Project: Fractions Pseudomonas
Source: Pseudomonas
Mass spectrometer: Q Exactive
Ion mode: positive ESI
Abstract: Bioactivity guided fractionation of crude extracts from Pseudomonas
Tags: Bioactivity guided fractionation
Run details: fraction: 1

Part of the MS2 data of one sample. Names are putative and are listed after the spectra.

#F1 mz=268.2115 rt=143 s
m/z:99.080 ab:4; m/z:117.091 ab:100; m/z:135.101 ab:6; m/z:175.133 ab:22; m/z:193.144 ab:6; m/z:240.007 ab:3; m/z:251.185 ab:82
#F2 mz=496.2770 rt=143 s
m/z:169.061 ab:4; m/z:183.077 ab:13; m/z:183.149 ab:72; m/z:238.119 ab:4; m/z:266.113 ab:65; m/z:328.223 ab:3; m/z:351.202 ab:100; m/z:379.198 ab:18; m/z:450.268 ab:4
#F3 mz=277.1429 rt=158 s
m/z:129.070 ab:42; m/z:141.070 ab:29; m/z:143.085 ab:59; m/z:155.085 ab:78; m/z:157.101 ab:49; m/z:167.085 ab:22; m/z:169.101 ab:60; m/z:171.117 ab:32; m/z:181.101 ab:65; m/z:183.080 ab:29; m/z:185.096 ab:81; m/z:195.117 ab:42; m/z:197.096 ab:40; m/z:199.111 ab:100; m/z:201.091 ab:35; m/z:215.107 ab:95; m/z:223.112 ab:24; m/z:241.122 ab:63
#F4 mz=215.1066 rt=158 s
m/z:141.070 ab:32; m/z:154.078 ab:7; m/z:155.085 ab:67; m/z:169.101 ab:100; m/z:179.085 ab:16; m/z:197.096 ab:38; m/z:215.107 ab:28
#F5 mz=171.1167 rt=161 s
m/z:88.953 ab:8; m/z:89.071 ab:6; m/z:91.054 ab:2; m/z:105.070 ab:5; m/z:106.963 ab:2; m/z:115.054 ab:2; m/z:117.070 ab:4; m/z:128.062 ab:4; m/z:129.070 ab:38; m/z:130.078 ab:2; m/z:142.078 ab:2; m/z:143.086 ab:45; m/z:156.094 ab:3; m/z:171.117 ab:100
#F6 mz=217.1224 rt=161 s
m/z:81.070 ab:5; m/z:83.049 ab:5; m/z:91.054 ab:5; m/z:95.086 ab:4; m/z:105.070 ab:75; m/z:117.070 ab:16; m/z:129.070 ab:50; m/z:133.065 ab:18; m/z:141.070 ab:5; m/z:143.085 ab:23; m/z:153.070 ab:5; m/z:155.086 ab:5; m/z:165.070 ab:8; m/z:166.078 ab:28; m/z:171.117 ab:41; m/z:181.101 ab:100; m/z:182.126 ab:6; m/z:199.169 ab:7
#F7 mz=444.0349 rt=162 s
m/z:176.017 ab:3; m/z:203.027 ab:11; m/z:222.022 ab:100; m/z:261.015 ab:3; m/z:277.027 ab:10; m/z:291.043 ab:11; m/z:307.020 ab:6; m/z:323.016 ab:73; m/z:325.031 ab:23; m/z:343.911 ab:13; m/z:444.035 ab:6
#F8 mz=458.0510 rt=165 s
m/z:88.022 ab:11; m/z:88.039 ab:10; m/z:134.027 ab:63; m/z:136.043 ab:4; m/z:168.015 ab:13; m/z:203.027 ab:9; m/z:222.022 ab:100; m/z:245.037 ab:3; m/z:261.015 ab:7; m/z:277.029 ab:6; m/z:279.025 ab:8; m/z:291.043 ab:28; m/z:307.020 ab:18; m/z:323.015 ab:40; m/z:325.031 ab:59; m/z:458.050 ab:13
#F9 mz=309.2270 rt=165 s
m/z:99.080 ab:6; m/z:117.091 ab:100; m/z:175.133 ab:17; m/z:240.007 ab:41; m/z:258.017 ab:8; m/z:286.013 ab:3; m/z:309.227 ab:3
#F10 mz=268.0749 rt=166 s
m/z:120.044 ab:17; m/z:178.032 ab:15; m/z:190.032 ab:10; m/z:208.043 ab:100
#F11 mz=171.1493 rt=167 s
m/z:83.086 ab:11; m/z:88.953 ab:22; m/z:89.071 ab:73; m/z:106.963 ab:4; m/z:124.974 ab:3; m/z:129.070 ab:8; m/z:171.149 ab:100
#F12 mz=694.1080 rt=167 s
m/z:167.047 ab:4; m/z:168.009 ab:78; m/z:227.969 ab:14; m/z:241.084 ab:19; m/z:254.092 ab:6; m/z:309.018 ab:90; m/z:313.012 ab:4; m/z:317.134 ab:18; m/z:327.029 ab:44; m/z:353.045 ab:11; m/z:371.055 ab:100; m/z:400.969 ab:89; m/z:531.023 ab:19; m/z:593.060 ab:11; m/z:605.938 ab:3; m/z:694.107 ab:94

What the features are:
F1 (268.2115): Ion C12H30NO5+, likely [M+NH4]+ of C12H26O5; structure open. Class: Organooxygen compounds.
Chance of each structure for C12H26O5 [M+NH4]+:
3-[3-[3-(3-hydroxypropoxy)propoxy]propoxy]propan-1-ol, OCCCOCCCOCCCOCCCO: 0.22
CC(O)COCC(C)OC(C)COCC(C)O: 0.10
CC(O)COC(C)COCC(C)OCC(C)O: 0.03
none of these: 0.65
Assigned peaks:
251.185 = C12H27O5+
193.144 = C9H21O4+
175.133 = C9H19O3+
135.101 = C6H15O3+
117.091 = C6H13O2+
99.080 = C6H11O+
F2 (496.2770): Ion C23H38N5O7+, likely [M+H]+ of C23H37N5O7; structure open. Class: Polypeptides.
Chance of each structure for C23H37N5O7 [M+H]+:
CCC(C)C(NC(=O)C1CCCN1C(=O)CNC(=O)C1CCC(=O)N1)C(=O)NC(C(=O)O)C(C)C (in silico): 0.15
CC(C)CC(NC(=O)C1CCCN1C(=O)CNC(=O)C1CCC(=O)N1)C(=O)NC(C(=O)O)C(C)C (in silico): 0.04
none of these: 0.81
Assigned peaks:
379.198 = C18H27N4O5+
351.202 = C17H27N4O4+
266.113 = C12H16N3O4+
183.149 = C10H19N2O+
183.077 = C8H11N2O3+
F3 (277.1429): The ion is C16H21O4+. Another ion of the same compound would help confirm this.
Assigned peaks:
241.122 = C16H17O2+
223.112 = C16H15O+
215.107 = C14H15O2+
201.091 = C13H13O2+
199.111 = C14H15O+
197.096 = C14H13O+
195.117 = C15H15+
185.096 = C13H13O+
183.080 = C13H11O+
181.101 = C14H13+
171.117 = C13H15+
169.101 = C13H13+
167.085 = C13H11+
157.101 = C12H13+
155.085 = C12H11+
143.085 = C11H11+
141.070 = C11H9+
129.070 = C10H9+
F4 (215.1066): The ion is C14H15O2+. Possibly an in-source product of F3.
Assigned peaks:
215.107 = C14H15O2+ precursor
197.096 = C14H13O+
179.085 = C14H11+
169.101 = C13H13+
155.085 = C12H11+
141.070 = C11H9+
F5 (171.1167): The ion is C13H15+. May be an in-source fragment of F3.
Assigned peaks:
171.117 = C13H15+ precursor
143.086 = C11H11+
129.070 = C10H9+
117.070 = C9H9+
105.070 = C8H9+
91.054 = C7H7+
F6 (217.1224): The ion is C14H17O2+.
Assigned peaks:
181.101 = C14H13+
171.117 = C13H15+
166.078 = C13H10+•
165.070 = C13H9+
155.086 = C12H11+
153.070 = C12H9+
143.085 = C11H11+
141.070 = C11H9+
133.065 = C9H9O+
129.070 = C10H9+
117.070 = C9H9+
105.070 = C8H9+
95.086 = C7H11+
91.054 = C7H7+
83.049 = C5H7O+
81.070 = C6H9+
F7 (444.0349): No confident match or formula.
F8 (458.0510): Ion C17H20N3O6S3+, likely [M+H]+ of C17H19N3O6S3; structure open. Class: Carboxylic acids and derivatives.
Assigned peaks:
458.050 = C17H20N3O6S3+ precursor
325.031 = C13H13N2O4S2+
323.015 = C13H11N2O4S2+
307.020 = C13H11N2O3S2+
291.043 = C13H11N2O4S+
279.025 = C12H11N2O2S2+
277.029 = C12H9N2O4S+
261.015 = C12H9N2OS2+
222.022 = C10H8NO3S+
203.027 = C10H7N2OS+
168.015 = C4H10NO2S2+
134.027 = C4H8NO2S+
88.039 = C3H6NO2+
88.022 = C3H6NS+
F9 (309.2270): The ion is C15H33O6+. Another ion of the same compound would help confirm this.
Assigned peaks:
309.227 = C15H33O6+ precursor
175.133 = C9H19O3+
117.091 = C6H13O2+
99.080 = C6H11O+
F10 (268.0749): Ion C11H14N3O3S+, likely [M+H]+ of C11H13N3O3S; structure open.
Assigned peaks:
208.043 = C10H10NO2S+
190.032 = C10H8NOS+
178.032 = C9H8NOS+
120.044 = C7H6NO+
F11 (171.1493): Ion C9H19N2O+, likely [M+H]+ of C9H18N2O; structure open.
Chance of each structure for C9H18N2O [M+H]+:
2-amino-N-cyclohexylpropanamide, CC(N)C(=O)NC1CCCCC1: 0.13
1-Cyclohexyl-3-ethylurea, CCNC(=O)NC1CCCCC1: 0.06
none of these: 0.81
Assigned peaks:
171.149 = C9H19N2O+ precursor
89.071 = C3H9N2O+
83.086 = C6H11+
F12 (694.1080): Not annotated.
